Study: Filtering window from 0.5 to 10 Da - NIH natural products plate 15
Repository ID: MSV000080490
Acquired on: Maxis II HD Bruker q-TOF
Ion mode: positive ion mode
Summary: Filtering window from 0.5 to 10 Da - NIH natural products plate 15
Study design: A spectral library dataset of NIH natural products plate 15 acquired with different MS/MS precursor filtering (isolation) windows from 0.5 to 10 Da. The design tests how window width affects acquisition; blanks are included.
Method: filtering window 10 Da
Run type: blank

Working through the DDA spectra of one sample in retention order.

{"spectrumId": 1, "precursorCharge": "1+", "rtSeconds": 54, "pepmass": 157.0370, "moz": [79.023,80.024,81.019,84.961,93.036,101.005,106.994,113.964,116.977,117.935,125.007,128.953,141.959,153.957], "rel_int": [999,25,75,25,28,32,135,32,99,25,62,64,31,28], "ann": ["C2H7OS+","","","","","","","","","","","","",""]}
Interpretation: Composition C4H13O2S2+; not identified further.

{"spectrumId": 2, "precursorCharge": "1+", "rtSeconds": 100, "pepmass": 179.0190, "moz": [84.960,97.969,101.003,102.005,106.992,113.964,119.049,141.958,158.003,158.965,159.969,162.975,163.039,176.970], "rel_int": [59,101,999,59,108,67,65,351,200,78,185,122,145,74], "ann": ["","","C2H6NaOS+","","","","","","","","","","",""]}
Interpretation: Composition C4H12NaO2S2+; not identified further. This ion alone may not settle the call.

{"spectrumId": 3, "precursorCharge": "1+", "rtSeconds": 165, "pepmass": 179.0187, "moz": [91.054,97.969,101.003,102.999,106.993,113.964,116.973,119.049,141.958,158.004,159.970,162.977,163.038,176.968], "rel_int": [57,55,999,66,103,94,57,107,263,143,197,62,142,68], "ann": ["","","C2H6NaOS+","","","","","","","","","","",""]}
Interpretation: Composition C4H12NaO2S2+; not identified further. This ion alone may not settle the call.

{"spectrumId": 4, "precursorCharge": "1+", "rtSeconds": 510, "pepmass": 333.2664, "moz": [81.071,95.086,113.096,123.120,127.111,145.121,149.061,169.124,183.136,187.131,261.219,279.233,280.234,297.243], "rel_int": [121,107,98,142,107,82,133,117,83,92,162,999,146,85], "ann": ["C6H9+","C7H11+","C7H13O+","","C8H15O+","","","C10H17O2+","","","","C18H31O2+","","C18H33O3+"]}
Interpretation: Likely formula C18H36O5 ([M+H]+, ion C18H37O5+). Class: Fatty Acyls.
Possible structures for C18H36O5 [M+H]+ (probability): 10,11,12-trihydroxyoctadecanoic acid, CCCCCCC(O)C(O)C(O)CCCCCCCCC(=O)O 0.09 | 9,11,12-trihydroxyoctadecanoic acid, CCCCCCC(O)C(O)CC(O)CCCCCCCC(=O)O 0.04 | 9,10,12-trihydroxyoctadecanoic acid, CCCCCCC(O)CC(O)C(O)CCCCCCCC(=O)O 0.04 | Isophloionolic acid, O=C(O)CCCCCCCC(O)C(O)CCCCCCCCO 0.03 | none of these 0.80

{"spectrumId": 5, "precursorCharge": "1+", "rtSeconds": 598, "pepmass": 315.2560, "moz": [85.101,95.086,109.101,113.097,121.101,127.113,133.102,135.116,147.118,149.134,261.220,279.232,280.234,297.244], "rel_int": [93,143,156,293,89,138,140,123,90,108,151,999,229,104], "ann": ["C6H13+","C7H11+","C8H13+","C7H13O+","C9H13+","","C10H13+","C10H15+","C11H15+","C11H17+","C18H29O+","C18H31O2+","",""]}
Interpretation: C18H34O4, [M+H]+: FA 18:1;O2 or an isomer (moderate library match).

{"spectrumId": 6, "precursorCharge": "1+", "rtSeconds": 599, "pepmass": 297.2448, "moz": [111.080,113.098,127.112,135.120,137.137,149.060,149.131,151.147,167.070,241.087,257.247,261.221,279.233,280.234], "rel_int": [105,379,108,131,104,225,130,108,443,145,488,281,999,147], "ann": ["C7H11O+","C7H13O+","C8H15O+","","","","","","","","","C18H29O+","C18H31O2+",""]}
Interpretation: Composition C18H33O3+; not identified further.

{"spectrumId": 7, "precursorCharge": "1+", "rtSeconds": 917, "pepmass": 267.2708, "moz": [67.056,81.070,83.087,85.101,95.085,97.101,99.120,109.103,111.116,137.135,252.207,263.131,265.139,267.268], "rel_int": [197,447,450,394,999,288,114,292,238,205,114,187,202,162], "ann": ["","C6H9+","C6H11+","C6H13+","C7H11+","C7H13+","","C8H13+","C8H15+","","","","","precursor"]}
Interpretation: Composition C18H35O+; not identified further.

{"spectrumId": 8, "precursorCharge": "1+", "rtSeconds": 919, "pepmass": 267.2714, "moz": [57.072,71.086,81.068,83.086,85.102,95.087,97.103,109.102,125.132,249.257,263.122,265.145,265.180,267.268], "rel_int": [224,318,525,345,978,999,474,997,200,184,202,365,258,400], "ann": ["","C5H11+","","C6H11+","C6H13+","C7H11+","","C8H13+","C9H17+","C18H33+","","","","precursor"]}
Interpretation: Composition C18H35O+; not identified further.

{"spectrumId": 9, "precursorCharge": "1+", "rtSeconds": 949, "pepmass": 338.3450, "moz": [83.087,95.086,97.101,100.076,109.101,111.116,114.092,135.117,142.123,149.132,303.303,321.315,322.319,338.342], "rel_int": [122,88,145,71,81,83,90,103,62,102,212,285,85,999], "ann": ["C6H11+","C7H11+","C7H13+","C5H10NO+","C8H13+","C8H15+","C6H12NO+","C10H15+","C8H16NO+","C11H17+","C22H39+","C22H41O+","","precursor"]}
Interpretation: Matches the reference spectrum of FA 22:1 amide: C22H43NO, ion [M+H]+. The chain is known only by its carbons and double bonds. Belongs to fatty acid amide.
